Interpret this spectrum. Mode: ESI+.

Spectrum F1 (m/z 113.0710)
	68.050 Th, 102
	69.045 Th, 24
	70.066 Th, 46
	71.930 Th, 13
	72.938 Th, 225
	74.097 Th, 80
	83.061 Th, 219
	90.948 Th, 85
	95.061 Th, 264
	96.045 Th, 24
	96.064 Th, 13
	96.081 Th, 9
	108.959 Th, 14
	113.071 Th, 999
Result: C5H9N2O+; most likely C5H8N2O as [M+H]+. No structure assigned. Observed at 0.3 min.
Peak assignments: 68.050 C4H6N+; 69.045 C3H5N2+; 70.066 C4H8N+; 83.061 C4H7N2+; 95.061 C5H7N2+; 96.045 C5H6NO+; 113.071 C5H9N2O+ (precursor)

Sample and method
Source: Pseudomonas psychrophila
Mass spectrometer: Q Exactive
Preparation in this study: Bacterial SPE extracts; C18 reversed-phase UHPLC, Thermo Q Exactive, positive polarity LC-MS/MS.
Study design: Extracts of Pseudomonas psychrophila isolates from cheese were profiled by untargeted LC-MS/MS. Some cultures were grown with added iron (3 mM Fe), alongside blanks and standard mixes.
Sample metadata: method: C18 RP, positive, Q Exactive
Title: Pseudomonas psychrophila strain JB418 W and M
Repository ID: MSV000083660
